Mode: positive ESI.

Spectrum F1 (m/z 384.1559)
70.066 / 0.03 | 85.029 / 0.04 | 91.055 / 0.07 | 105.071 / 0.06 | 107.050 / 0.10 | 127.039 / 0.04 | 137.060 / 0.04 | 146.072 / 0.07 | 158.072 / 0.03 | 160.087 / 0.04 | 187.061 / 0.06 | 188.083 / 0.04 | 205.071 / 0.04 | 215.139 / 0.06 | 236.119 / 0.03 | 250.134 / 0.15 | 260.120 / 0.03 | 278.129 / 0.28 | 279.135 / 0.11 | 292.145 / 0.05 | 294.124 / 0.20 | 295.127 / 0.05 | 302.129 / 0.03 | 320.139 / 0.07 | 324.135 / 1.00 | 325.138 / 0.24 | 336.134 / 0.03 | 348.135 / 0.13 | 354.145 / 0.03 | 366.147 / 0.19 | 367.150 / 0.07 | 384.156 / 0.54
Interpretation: Ion formula probably C20H22N3O5+. Elutes at 514 s.
Assigned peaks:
  384.156 = C20H22N3O5+ (precursor)
  366.147 = C20H20N3O4+
  324.135 = C18H18N3O3+
  294.124 = C17H16N3O2+
  292.145 = C18H18N3O+
  278.129 = C17H16N3O+
  250.134 = C16H16N3+
  187.061 = C8H11O5+
  160.087 = C9H10N3+
  146.072 = C8H8N3+
  137.060 = C8H9O2+
  107.050 = C7H7O+
  105.071 = C8H9+
  91.055 = C7H7+

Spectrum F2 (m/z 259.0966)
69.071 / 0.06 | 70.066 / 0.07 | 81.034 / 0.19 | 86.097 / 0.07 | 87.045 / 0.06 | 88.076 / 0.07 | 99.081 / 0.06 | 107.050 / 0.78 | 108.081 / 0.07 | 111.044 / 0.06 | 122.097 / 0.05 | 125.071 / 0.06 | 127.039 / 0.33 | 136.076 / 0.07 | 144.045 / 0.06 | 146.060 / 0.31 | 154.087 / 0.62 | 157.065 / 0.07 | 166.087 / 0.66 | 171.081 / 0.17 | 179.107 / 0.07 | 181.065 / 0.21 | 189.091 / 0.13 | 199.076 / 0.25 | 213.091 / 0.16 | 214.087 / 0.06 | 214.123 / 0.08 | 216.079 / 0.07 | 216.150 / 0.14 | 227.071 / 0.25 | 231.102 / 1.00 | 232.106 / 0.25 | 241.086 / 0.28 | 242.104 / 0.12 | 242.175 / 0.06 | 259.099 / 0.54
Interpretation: The ion is C15H15O4+. Elutes at 515 s.
Assigned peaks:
  259.099 = C15H15O4+ (precursor)
  231.102 = C14H15O3+
  227.071 = C14H11O3+
  213.091 = C14H13O2+
  199.076 = C13H11O2+
  189.091 = C12H13O2+
  181.065 = C13H9O+
  171.081 = C12H11O+
  157.065 = C11H9O+
  127.039 = C6H7O3+
  111.044 = C6H7O2+
  107.050 = C7H7O+
  87.045 = C4H7O2+
  81.034 = C5H5O+
  69.071 = C5H9+

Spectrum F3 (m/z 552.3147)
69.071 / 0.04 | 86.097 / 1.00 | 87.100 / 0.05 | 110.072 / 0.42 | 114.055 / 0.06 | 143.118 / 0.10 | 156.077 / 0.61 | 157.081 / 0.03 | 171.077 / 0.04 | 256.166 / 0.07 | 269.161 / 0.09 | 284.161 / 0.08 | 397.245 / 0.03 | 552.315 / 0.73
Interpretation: Ion C25H42N7O7+, likely [M+H]+ of C25H41N7O7; structure open. Class: Polypeptides. Elutes at 516 s.
Assigned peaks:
  552.315 = C25H42N7O7+ (precursor)
  284.161 = C13H22N3O4+
  256.166 = C12H22N3O3+
  171.077 = C7H11N2O3+
  156.077 = C6H10N3O2+
  143.118 = C7H15N2O+
  114.055 = C5H8NO2+
  110.072 = C5H8N3+
  86.097 = C5H12N+
  69.071 = C5H9+

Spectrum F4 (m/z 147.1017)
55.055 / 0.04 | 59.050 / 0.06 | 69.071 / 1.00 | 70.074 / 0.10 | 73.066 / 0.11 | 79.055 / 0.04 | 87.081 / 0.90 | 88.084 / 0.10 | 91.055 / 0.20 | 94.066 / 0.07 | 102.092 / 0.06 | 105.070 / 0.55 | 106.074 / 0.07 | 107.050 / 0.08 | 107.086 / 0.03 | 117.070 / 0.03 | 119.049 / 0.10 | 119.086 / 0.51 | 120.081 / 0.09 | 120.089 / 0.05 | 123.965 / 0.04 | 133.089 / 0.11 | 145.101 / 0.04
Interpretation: Ion C7H15O3+, likely [M+H]+ of C7H14O3; structure open. Elutes at 516 s.
Assigned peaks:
  87.081 = C5H11O+
  73.066 = C4H9O+
  69.071 = C5H9+
  59.050 = C3H7O+

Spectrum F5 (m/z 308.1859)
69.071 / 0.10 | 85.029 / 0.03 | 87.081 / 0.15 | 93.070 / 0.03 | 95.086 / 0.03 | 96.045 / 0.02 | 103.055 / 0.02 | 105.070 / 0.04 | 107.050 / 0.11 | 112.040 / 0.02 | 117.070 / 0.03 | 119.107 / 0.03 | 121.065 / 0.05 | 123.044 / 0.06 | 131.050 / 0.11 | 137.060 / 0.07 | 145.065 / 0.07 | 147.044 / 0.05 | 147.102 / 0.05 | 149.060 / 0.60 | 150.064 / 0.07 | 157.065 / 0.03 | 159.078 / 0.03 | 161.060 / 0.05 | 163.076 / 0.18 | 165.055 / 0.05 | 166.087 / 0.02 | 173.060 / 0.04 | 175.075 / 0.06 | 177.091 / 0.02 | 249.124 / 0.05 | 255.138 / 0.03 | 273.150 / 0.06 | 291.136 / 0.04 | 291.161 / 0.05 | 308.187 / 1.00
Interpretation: The ion is C17H26NO4+. Elutes at 517 s.
Assigned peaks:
  308.187 = C17H26NO4+ (precursor)
  273.150 = C17H21O3+
  255.138 = C17H19O2+
  177.091 = C11H13O2+
  175.075 = C11H11O2+
  165.055 = C9H9O3+
  163.076 = C10H11O2+
  161.060 = C10H9O2+
  157.065 = C11H9O+
  149.060 = C9H9O2+
  147.102 = C7H15O3+
  147.044 = C9H7O2+
  145.065 = C10H9O+
  137.060 = C8H9O2+
  131.050 = C9H7O+
  123.044 = C7H7O2+
  121.065 = C8H9O+
  119.107 = C6H15O2+
  117.070 = C9H9+
  112.040 = C5H6NO2+
  107.050 = C7H7O+
  105.070 = C8H9+
  103.055 = C8H7+
  95.086 = C7H11+
  93.070 = C7H9+
  87.081 = C5H11O+
  85.029 = C4H5O2+
  69.071 = C5H9+

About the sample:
Sample origin: Cyrtopodium glutiniferum
Instrument: Q Exactive Plus
Preparation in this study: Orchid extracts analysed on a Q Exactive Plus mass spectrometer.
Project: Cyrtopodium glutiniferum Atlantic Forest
